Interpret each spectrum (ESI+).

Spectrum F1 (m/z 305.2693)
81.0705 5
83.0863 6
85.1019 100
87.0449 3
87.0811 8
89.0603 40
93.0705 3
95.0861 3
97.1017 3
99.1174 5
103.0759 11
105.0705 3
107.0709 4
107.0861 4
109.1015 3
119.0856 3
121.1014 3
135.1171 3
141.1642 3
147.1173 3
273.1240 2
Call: Ion C17H37O4+, likely [M+H]+ of C17H36O4; structure open. Confidence 0.97. Observed at 1.0 min.
Peak assignments: 81.0705 C6H9+; 83.0863 C6H11+; 85.1019 C6H13+; 87.0811 C5H11O+; 99.1174 C7H15+; 103.0759 C5H11O2+; 107.0709 C4H11O3+

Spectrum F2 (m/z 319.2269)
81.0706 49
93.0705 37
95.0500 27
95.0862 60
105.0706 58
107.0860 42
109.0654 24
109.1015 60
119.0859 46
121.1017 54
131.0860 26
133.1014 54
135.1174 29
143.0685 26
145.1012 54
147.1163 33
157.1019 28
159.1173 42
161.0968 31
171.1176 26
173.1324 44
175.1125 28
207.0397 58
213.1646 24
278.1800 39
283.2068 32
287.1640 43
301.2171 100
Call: Ion formula C20H31O3+; adduct and structure open. Confidence 1.00. Observed at 0.9 min.
Peak assignments: 81.0706 C6H9+; 93.0705 C7H9+; 95.0500 C6H7O+; 95.0862 C7H11+; 105.0706 C8H9+; 107.0860 C8H11+; 109.0654 C7H9O+; 109.1015 C8H13+; 119.0859 C9H11+; 121.1017 C9H13+; 131.0860 C10H11+; 133.1014 C10H13+; 135.1174 C10H15+; 145.1012 C11H13+; 157.1019 C12H13+; 159.1173 C12H15+; 161.0968 C11H13O+; 171.1176 C13H15+; 173.1324 C13H17+; 175.1125 C12H15O+; 213.1646 C16H21+; 283.2068 C20H27O+ (2 H2O lost); 301.2171 C20H29O2+ (H2O lost)

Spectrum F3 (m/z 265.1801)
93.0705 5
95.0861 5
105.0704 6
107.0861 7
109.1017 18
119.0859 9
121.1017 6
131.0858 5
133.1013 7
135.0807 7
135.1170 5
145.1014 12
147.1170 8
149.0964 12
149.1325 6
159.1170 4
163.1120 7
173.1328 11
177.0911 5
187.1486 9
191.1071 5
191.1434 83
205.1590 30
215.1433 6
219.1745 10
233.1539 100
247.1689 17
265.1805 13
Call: Ion C16H25O3+, likely [M+H]+ of C16H24O3; structure open. Confidence 0.87. Observed at 0.8 min.
Peak assignments: 93.0705 C7H9+; 95.0861 C7H11+; 105.0704 C8H9+; 107.0861 C8H11+; 109.1017 C8H13+; 119.0859 C9H11+; 121.1017 C9H13+; 131.0858 C10H11+; 133.1013 C10H13+; 135.0807 C9H11O+; 135.1170 C10H15+; 145.1014 C11H13+; 147.1170 C11H15+; 149.0964 C10H13O+; 149.1325 C11H17+; 159.1170 C12H15+; 163.1120 C11H15O+; 173.1328 C13H17+ (C3H8O3 lost); 177.0911 C11H13O2+ (C5H12O lost); 187.1486 C14H19+ (C2H6O3 lost); 191.1071 C12H15O2+ (C4H10O lost); 191.1434 C13H19O+ (C3H6O2 lost); 205.1590 C14H21O+ (C2H4O2 lost); 215.1433 C15H19O+ (CH6O2 lost); 219.1745 C15H23O+ (CH2O2 lost); 233.1539 C15H21O2+ (CH4O lost); 247.1689 C16H23O2+ (H2O lost); 265.1805 C16H25O3+ (precursor)

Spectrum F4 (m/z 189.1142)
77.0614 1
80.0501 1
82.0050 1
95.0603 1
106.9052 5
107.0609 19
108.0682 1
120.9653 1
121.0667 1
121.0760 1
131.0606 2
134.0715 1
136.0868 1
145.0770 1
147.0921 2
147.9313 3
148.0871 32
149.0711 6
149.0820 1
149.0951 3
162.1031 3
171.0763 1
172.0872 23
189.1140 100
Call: Ion formula C10H13N4+; adduct and structure open. Possibly formed in the source. Confidence 0.99. Observed at 0.4 min.
Peak assignments: 80.0501 C5H6N+; 107.0609 C6H7N2+ (C4H6N2 lost); 121.0760 C7H9N2+ (C3H4N2 lost); 131.0606 C8H7N2+ (C2H6N2 lost); 147.0921 C9H11N2+ (CH2N2 lost); 148.0871 C8H10N3+ (C2H3N lost); 162.1031 C9H12N3+ (HCN lost); 172.0872 C10H10N3+ (NH3 lost); 189.1140 C10H13N4+ (precursor)

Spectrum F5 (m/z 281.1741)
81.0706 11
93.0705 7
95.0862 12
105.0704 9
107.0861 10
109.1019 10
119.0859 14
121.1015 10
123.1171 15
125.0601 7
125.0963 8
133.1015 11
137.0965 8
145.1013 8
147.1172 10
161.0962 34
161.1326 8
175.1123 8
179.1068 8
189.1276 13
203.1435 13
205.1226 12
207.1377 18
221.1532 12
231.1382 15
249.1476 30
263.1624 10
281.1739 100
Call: Ion formula C16H25O4+; adduct and structure open. Confidence 1.00. Observed at 0.8 min.
Peak assignments: 81.0706 C6H9+; 93.0705 C7H9+; 95.0862 C7H11+; 105.0704 C8H9+; 107.0861 C8H11+; 109.1019 C8H13+; 119.0859 C9H11+; 121.1015 C9H13+; 123.1171 C9H15+; 125.0601 C7H9O2+; 125.0963 C8H13O+; 133.1015 C10H13+; 137.0965 C9H13O+; 145.1013 C11H13+; 147.1172 C11H15+; 161.0962 C11H13O+; 161.1326 C12H17+; 175.1123 C12H15O+; 179.1068 C11H15O2+; 189.1276 C13H17O+ (C3H8O3 lost); 203.1435 C14H19O+ (C2H6O3 lost); 205.1226 C13H17O2+ (C3H8O2 lost); 207.1377 C13H19O2+ (C3H6O2 lost); 221.1532 C14H21O2+ (C2H4O2 lost); 231.1382 C15H19O2+ (CH6O2 lost); 281.1739 C16H25O4+ (precursor)

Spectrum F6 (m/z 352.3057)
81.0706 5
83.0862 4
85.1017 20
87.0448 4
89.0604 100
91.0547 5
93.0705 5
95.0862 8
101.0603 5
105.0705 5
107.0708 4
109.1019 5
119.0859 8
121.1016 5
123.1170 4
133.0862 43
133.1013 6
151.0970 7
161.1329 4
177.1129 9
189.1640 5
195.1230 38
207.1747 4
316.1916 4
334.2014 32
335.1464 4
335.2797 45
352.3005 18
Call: Ion C18H42NO5+, likely [M+NH4]+ of C18H38O5; structure open. Likely class: Organooxygen compounds. Confidence 0.94. Observed at 0.9 min.
Possible structures for C18H38O5 [M+NH4]+ (probability): 2-[2-[2-(2-decoxyethoxy)ethoxy]ethoxy]ethanol, CCCCCCCCCCOCCOCCOCCOCCO 0.37; 2-[2-[2-[2-(8-methylnonoxy)ethoxy]ethoxy]ethoxy]ethanol, CC(C)CCCCCCCOCCOCCOCCOCCO 0.05; other 0.58
Peak assignments: 81.0706 C6H9+; 83.0862 C6H11+; 85.1017 C6H13+; 87.0448 C4H7O2+; 91.0547 C7H7+; 93.0705 C7H9+; 95.0862 C7H11+; 101.0603 C5H9O2+; 105.0705 C8H9+; 107.0708 C4H11O3+; 109.1019 C8H13+; 119.0859 C9H11+; 121.1016 C9H13+; 123.1170 C9H15+; 133.1013 C10H13+; 151.0970 C6H15O4+; 189.1640 C14H21+; 195.1230 C8H19O5+; 335.2797 C18H39O5+ (NH3 lost)

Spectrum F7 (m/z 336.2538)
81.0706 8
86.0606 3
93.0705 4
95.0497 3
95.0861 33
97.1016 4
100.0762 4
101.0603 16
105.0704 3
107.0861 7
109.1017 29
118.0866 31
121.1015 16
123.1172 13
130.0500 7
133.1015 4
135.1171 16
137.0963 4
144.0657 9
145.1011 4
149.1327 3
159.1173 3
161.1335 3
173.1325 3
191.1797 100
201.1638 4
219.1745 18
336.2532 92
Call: Ion formula C20H34NO3+; adduct and structure open. Confidence 1.00. Observed at 0.9 min.
Peak assignments: 81.0706 C6H9+; 95.0861 C7H11+; 97.1016 C7H13+; 101.0603 C5H9O2+; 107.0861 C8H11+; 109.1017 C8H13+; 118.0866 C5H12NO2+; 121.1015 C9H13+; 123.1172 C9H15+; 130.0500 C5H8NO3+; 135.1171 C10H15+; 144.0657 C6H10NO3+; 191.1797 C14H23+; 201.1638 C15H21+; 219.1745 C15H23O+; 336.2532 C20H34NO3+ (precursor)

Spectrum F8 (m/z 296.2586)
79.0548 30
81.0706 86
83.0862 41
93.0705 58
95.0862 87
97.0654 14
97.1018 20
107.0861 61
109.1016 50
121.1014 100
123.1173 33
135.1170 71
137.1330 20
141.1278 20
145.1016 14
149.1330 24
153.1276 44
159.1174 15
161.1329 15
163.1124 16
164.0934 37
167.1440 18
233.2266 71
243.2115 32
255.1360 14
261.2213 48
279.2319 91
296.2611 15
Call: Ion formula C18H34NO2+; adduct and structure open. Confidence 1.00. Observed at 0.9 min.
Peak assignments: 79.0548 C6H7+; 81.0706 C6H9+; 83.0862 C6H11+; 93.0705 C7H9+; 95.0862 C7H11+; 97.0654 C6H9O+; 97.1018 C7H13+; 107.0861 C8H11+; 109.1016 C8H13+; 121.1014 C9H13+; 123.1173 C9H15+; 135.1170 C10H15+; 137.1330 C10H17+; 141.1278 C9H17O+; 145.1016 C11H13+; 149.1330 C11H17+; 153.1276 C10H17O+; 159.1174 C12H15+; 161.1329 C12H17+; 167.1440 C11H19O+; 233.2266 C17H29+ (CH5NO2 lost); 243.2115 C18H27+ (2 H2O + NH3 lost); 261.2213 C18H29O+ (H2O + NH3 lost); 279.2319 C18H31O2+ (NH3 lost); 296.2611 C18H34NO2+ (precursor)

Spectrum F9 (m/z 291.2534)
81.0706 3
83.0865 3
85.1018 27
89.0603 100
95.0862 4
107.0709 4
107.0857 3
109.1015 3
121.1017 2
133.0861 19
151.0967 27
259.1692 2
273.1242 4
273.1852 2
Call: Ion C16H35O4+, likely [M+H]+ of C16H34O4; structure open. Likely class: Organooxygen compounds. Confidence 0.96. Observed at 0.9 min.
Possible structures for C16H34O4 [M+H]+ (probability): 2-[2-(2-decoxyethoxy)ethoxy]ethanol, CCCCCCCCCCOCCOCCOCCO 0.30; 2-[2-[2-(8-methylnonoxy)ethoxy]ethoxy]ethanol, CC(C)CCCCCCCOCCOCCOCCO 0.16; 2-[2-[2-(7-methylnonoxy)ethoxy]ethoxy]ethanol, CCC(C)CCCCCCOCCOCCOCCO 0.06; 2-[2-[2-(3-methylnonoxy)ethoxy]ethoxy]ethanol, CCCCCCC(C)CCOCCOCCOCCO 0.06; other 0.42
Peak assignments: 85.1018 C6H13+; 107.0709 C4H11O3+; 151.0967 C6H15O4+

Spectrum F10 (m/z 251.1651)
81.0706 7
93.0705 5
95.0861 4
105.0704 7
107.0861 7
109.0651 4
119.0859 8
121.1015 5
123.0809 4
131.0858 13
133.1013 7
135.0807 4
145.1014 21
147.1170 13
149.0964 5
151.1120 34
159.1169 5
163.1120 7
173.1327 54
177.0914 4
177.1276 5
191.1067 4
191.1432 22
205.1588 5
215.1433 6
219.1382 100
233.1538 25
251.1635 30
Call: Ion C15H23O3+, likely [M+H]+ of C15H22O3; structure open. Confidence 0.89. Observed at 0.8 min.
Peak assignments: 81.0706 C6H9+; 93.0705 C7H9+; 95.0861 C7H11+; 105.0704 C8H9+; 107.0861 C8H11+; 109.0651 C7H9O+; 119.0859 C9H11+; 121.1015 C9H13+; 123.0809 C8H11O+; 131.0858 C10H11+; 133.1013 C10H13+; 135.0807 C9H11O+; 145.1014 C11H13+; 147.1170 C11H15+; 149.0964 C10H13O+; 151.1120 C10H15O+; 159.1169 C12H15+ (C3H8O3 lost); 163.1120 C11H15O+ (C4H8O2 lost); 173.1327 C13H17+ (C2H6O3 lost); 177.0914 C11H13O2+ (C4H10O lost); 177.1276 C12H17O+ (C3H6O2 lost); 191.1432 C13H19O+ (C2H4O2 lost); 205.1588 C14H21O+ (CH2O2 lost); 215.1433 C15H19O+ (2 H2O lost); 219.1382 C14H19O2+ (CH4O lost); 233.1538 C15H21O2+ (H2O lost); 251.1635 C15H23O3+ (precursor)

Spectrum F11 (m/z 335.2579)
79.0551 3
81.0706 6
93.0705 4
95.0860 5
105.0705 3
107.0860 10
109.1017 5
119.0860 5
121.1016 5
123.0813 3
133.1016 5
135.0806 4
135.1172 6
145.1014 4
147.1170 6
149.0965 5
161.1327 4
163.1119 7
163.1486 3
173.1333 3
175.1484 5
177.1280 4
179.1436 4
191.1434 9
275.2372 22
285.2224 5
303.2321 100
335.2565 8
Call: Ion formula C21H35O3+; adduct and structure open. Confidence 1.00. Observed at 1.0 min.
Peak assignments: 81.0706 C6H9+; 95.0860 C7H11+; 107.0860 C8H11+; 109.1017 C8H13+; 119.0860 C9H11+; 121.1016 C9H13+; 133.1016 C10H13+; 135.0806 C9H11O+; 135.1172 C10H15+; 147.1170 C11H15+; 149.0965 C10H13O+; 163.1119 C11H15O+; 175.1484 C13H19+; 177.1280 C12H17O+; 179.1436 C12H19O+; 191.1434 C13H19O+; 275.2372 C19H31O+ (C2H4O2 lost); 285.2224 C20H29O+ (CH6O2 lost); 303.2321 C20H31O2+ (CH4O lost); 335.2565 C21H35O3+ (precursor)

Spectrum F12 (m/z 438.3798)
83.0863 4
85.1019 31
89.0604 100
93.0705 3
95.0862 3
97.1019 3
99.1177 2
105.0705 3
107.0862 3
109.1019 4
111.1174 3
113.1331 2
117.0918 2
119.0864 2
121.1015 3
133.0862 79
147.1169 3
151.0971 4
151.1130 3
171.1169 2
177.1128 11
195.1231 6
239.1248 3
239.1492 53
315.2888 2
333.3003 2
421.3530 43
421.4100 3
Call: Ion C23H52NO6+, likely [M+NH4]+ of C23H48O6; structure open. Likely class: Organooxygen compounds. Confidence 0.97. Observed at 1.0 min.
Possible structures for C23H48O6 [M+NH4]+ (probability): 2-[2-[2-[2-(2-tridecoxyethoxy)ethoxy]ethoxy]ethoxy]ethanol, CCCCCCCCCCCCCOCCOCCOCCOCCOCCO 0.30; other 0.70
Peak assignments: 85.1019 C6H13+; 151.0971 C6H15O4+; 195.1231 C8H19O5+; 239.1492 C10H23O6+; 421.3530 C23H49O6+ (NH3 lost)

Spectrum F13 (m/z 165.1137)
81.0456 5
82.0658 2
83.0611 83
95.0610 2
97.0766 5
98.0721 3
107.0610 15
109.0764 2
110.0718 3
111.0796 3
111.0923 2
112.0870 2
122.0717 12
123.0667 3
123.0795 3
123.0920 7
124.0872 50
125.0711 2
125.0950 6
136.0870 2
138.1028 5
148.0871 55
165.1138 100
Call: Ion formula C8H13N4+; adduct and structure open. Confidence 1.00. Observed at 0.6 min.
Peak assignments: 81.0456 C4H5N2+ (C4H8N2 lost); 83.0611 C4H7N2+ (C4H6N2 lost); 97.0766 C5H9N2+ (C3H4N2 lost); 98.0721 C4H8N3+ (C4H5N lost); 107.0610 C6H7N2+ (C2H6N2 lost); 122.0717 C6H8N3+ (C2H5N lost); 123.0920 C7H11N2+ (CH2N2 lost); 124.0872 C6H10N3+ (C2H3N lost); 138.1028 C7H12N3+ (HCN lost); 148.0871 C8H10N3+ (NH3 lost); 165.1138 C8H13N4+ (precursor)

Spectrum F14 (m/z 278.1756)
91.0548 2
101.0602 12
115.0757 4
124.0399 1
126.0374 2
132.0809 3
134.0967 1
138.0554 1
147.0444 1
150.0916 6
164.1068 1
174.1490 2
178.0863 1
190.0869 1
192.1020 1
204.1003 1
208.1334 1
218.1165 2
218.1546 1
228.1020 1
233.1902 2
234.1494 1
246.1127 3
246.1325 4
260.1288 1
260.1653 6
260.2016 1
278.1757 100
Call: Ion formula C16H24NO3+; adduct and structure open. Confidence 0.99. Observed at 0.7 min.
Peak assignments: 91.0548 C7H7+; 101.0602 C5H9O2+; 115.0757 C6H11O2+; 124.0399 C6H6NO2+; 132.0809 C9H10N+; 134.0967 C9H12N+; 138.0554 C7H8NO2+; 147.0444 C9H7O2+; 150.0916 C9H12NO+; 164.1068 C10H14NO+; 174.1490 C9H20NO2+; 178.0863 C10H12NO2+; 190.0869 C11H12NO2+ (C5H12O lost); 192.1020 C11H14NO2+ (C5H10O lost); 208.1334 C12H18NO2+ (C4H6O lost); 218.1546 C14H20NO+ (C2H4O2 lost); 234.1494 C14H20NO2+ (C2H4O lost); 260.1653 C16H22NO2+ (H2O lost); 278.1757 C16H24NO3+ (precursor)

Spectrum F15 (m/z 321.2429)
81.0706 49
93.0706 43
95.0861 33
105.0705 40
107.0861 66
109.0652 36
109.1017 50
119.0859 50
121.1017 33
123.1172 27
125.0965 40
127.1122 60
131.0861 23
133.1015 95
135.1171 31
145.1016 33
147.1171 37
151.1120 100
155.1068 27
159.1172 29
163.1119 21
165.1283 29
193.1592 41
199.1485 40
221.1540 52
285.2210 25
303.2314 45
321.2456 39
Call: Ion C20H33O3+, likely [M+H]+ of C20H32O3; structure open. Confidence 0.75. Observed at 1.0 min.
Peak assignments: 81.0706 C6H9+; 93.0706 C7H9+; 95.0861 C7H11+; 105.0705 C8H9+; 107.0861 C8H11+; 109.0652 C7H9O+; 109.1017 C8H13+; 119.0859 C9H11+; 121.1017 C9H13+; 123.1172 C9H15+; 125.0965 C8H13O+; 127.1122 C8H15O+; 131.0861 C10H11+; 133.1015 C10H13+; 135.1171 C10H15+; 145.1016 C11H13+; 147.1171 C11H15+; 151.1120 C10H15O+; 155.1068 C9H15O2+; 159.1172 C12H15+; 163.1119 C11H15O+; 165.1283 C11H17O+; 193.1592 C13H21O+; 221.1540 C14H21O2+; 285.2210 C20H29O+ (2 H2O lost); 303.2314 C20H31O2+ (H2O lost); 321.2456 C20H33O3+ (precursor)

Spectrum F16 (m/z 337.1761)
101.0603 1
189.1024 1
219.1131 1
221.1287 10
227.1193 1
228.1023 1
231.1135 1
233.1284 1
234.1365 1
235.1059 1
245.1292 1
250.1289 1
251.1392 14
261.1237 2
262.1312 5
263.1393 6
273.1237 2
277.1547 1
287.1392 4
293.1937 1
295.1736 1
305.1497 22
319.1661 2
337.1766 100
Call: Ion formula C17H25N2O5+; adduct and structure open. Confidence 0.96. Observed at 0.6 min.
Peak assignments: 219.1131 C12H15N2O2+; 221.1287 C12H17N2O2+; 231.1135 C13H15N2O2+; 251.1392 C13H19N2O3+ (C4H6O2 lost); 261.1237 C14H17N2O3+ (C3H8O2 lost); 262.1312 C14H18N2O3+•; 263.1393 C14H19N2O3+ (C3H6O2 lost); 273.1237 C15H17N2O3+ (C2H8O2 lost); 277.1547 C15H21N2O3+ (C2H4O2 lost); 287.1392 C16H19N2O3+ (CH6O2 lost); 305.1497 C16H21N2O4+ (CH4O lost); 319.1661 C17H23N2O4+ (H2O lost); 337.1766 C17H25N2O5+ (precursor)

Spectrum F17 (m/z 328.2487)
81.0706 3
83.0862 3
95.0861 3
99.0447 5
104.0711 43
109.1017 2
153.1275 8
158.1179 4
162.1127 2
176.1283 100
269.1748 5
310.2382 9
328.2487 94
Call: Ion C18H34NO4+, likely [M]+ of C18H34NO4; structure open. Confidence 0.78. Observed at 0.9 min.
Possible structures for C18H34NO4 [M]+ (probability): CCCCCCCC=CC(=O)OC(CC[N+](C)(C)C)CC(=O)O (in silico) 0.19; other 0.81
Peak assignments: 99.0447 C5H7O2+; 104.0711 C4H10NO2+; 153.1275 C10H17O+; 176.1283 C8H18NO3+; 269.1748 C15H25O4+ (C3H9N lost); 310.2382 C18H32NO3+ (H2O lost); 328.2487 C18H34NO4+ (precursor)

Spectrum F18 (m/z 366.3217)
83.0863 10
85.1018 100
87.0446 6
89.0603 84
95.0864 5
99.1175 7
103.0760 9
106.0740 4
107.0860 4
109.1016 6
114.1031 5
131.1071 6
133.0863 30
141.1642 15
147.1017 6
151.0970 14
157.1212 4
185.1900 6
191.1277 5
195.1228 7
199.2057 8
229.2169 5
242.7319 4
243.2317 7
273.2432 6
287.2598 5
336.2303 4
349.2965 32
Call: Ion C19H44NO5+, likely [M+NH4]+ of C19H40O5; structure open. Likely class: Organooxygen compounds. Confidence 0.98. Observed at 1.0 min.
Peak assignments: 83.0863 C6H11+; 85.1018 C6H13+; 87.0446 C4H7O2+; 95.0864 C7H11+; 99.1175 C7H15+; 103.0760 C5H11O2+; 107.0860 C8H11+; 109.1016 C8H13+; 131.1071 C7H15O2+; 141.1642 C10H21+; 147.1017 C7H15O3+; 151.0970 C6H15O4+; 185.1900 C12H25O+; 191.1277 C9H19O4+; 195.1228 C8H19O5+; 199.2057 C13H27O+; 273.2432 C16H33O3+ (C3H11NO2 lost); 287.2598 C17H35O3+ (C2H9NO2 lost); 349.2965 C19H41O5+ (NH3 lost)

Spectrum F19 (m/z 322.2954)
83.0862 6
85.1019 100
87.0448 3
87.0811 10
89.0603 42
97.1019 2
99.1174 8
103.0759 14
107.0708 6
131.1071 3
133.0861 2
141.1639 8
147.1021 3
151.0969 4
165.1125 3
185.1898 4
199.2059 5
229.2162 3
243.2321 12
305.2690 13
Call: Ion C17H40NO4+, likely [M+NH4]+ of C17H36O4; structure open. Likely class: Organooxygen compounds. Confidence 0.97. Observed at 1.0 min.
Possible structures for C17H36O4 [M+NH4]+ (probability): 2-[2-(2-undecoxyethoxy)ethoxy]ethanol, CCCCCCCCCCCOCCOCCOCCO 0.21; other 0.79
Peak assignments: 83.0862 C6H11+; 85.1019 C6H13+; 87.0811 C5H11O+; 99.1174 C7H15+; 103.0759 C5H11O2+; 107.0708 C4H11O3+; 141.1639 C10H21+; 151.0969 C6H15O4+; 243.2321 C15H31O2+ (C2H9NO2 lost); 305.2690 C17H37O4+ (NH3 lost)

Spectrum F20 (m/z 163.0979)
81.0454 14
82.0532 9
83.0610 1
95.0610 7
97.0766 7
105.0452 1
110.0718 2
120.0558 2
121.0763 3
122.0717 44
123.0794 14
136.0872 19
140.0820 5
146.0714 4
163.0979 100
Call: Ion formula C8H11N4+; adduct and structure open. Confidence 1.00. Observed at 0.6 min.
Peak assignments: 81.0454 C4H5N2+ (C4H6N2 lost); 95.0610 C5H7N2+ (C3H4N2 lost); 97.0766 C5H9N2+ (C3H2N2 lost); 121.0763 C7H9N2+ (CH2N2 lost); 122.0717 C6H8N3+ (C2H3N lost); 123.0794 C6H9N3+•; 136.0872 C7H10N3+ (HCN lost); 146.0714 C8H8N3+ (NH3 lost); 163.0979 C8H11N4+ (precursor)

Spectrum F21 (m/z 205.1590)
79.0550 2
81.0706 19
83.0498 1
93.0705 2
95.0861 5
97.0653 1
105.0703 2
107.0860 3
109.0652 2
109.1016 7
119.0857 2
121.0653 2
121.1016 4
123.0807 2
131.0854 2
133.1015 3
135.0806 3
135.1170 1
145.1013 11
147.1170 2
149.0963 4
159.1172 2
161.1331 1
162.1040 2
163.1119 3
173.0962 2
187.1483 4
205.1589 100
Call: Ion formula C14H21O+; adduct and structure open. Confidence 1.00. Observed at 0.9 min.
Peak assignments: 79.0550 C6H7+; 81.0706 C6H9+; 83.0498 C5H7O+; 93.0705 C7H9+; 95.0861 C7H11+; 97.0653 C6H9O+; 105.0703 C8H9+; 107.0860 C8H11+ (C6H10O lost); 109.0652 C7H9O+ (C7H12 lost); 109.1016 C8H13+ (C6H8O lost); 119.0857 C9H11+ (C5H10O lost); 121.0653 C8H9O+ (C6H12 lost); 121.1016 C9H13+ (C5H8O lost); 123.0807 C8H11O+ (C6H10 lost); 131.0854 C10H11+ (C4H10O lost); 133.1015 C10H13+ (C4H8O lost); 135.0806 C9H11O+ (C5H10 lost); 135.1170 C10H15+ (C4H6O lost); 145.1013 C11H13+ (C3H8O lost); 147.1170 C11H15+ (C3H6O lost); 149.0963 C10H13O+ (C4H8 lost); 159.1172 C12H15+ (C2H6O lost); 161.1331 C12H17+ (C2H4O lost); 163.1119 C11H15O+ (C3H6 lost); 187.1483 C14H19+ (H2O lost); 205.1589 C14H21O+ (precursor)

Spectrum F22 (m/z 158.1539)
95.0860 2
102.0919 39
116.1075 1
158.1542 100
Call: Ion C9H20NO+, likely [M+H]+ of C9H19NO; structure open. Confidence 0.96. Observed at 0.8 min.
Possible structures for C9H19NO [M+H]+ (probability): N-(2-methylpropyl)pentanamide, CCCCC(=O)NCC(C)C 0.15; tert-butyl 2,2-dimethylpropanimidate, CC(C)(C)OC(=N)C(C)(C)C 0.03; other 0.82
Peak assignments: 102.0919 C5H12NO+ (C4H8 lost); 158.1542 C9H20NO+ (precursor)

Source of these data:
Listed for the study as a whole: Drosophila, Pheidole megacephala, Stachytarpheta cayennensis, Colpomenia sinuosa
Acquired on: Q Exactive
Sample: extract: methanol (100%); method: C18 reverse phase, positive mode, Q Exactive; latitude and longitude as deposited: 21.63 N, 158.05 W; material: seawater dissolved organic matter
Dataset: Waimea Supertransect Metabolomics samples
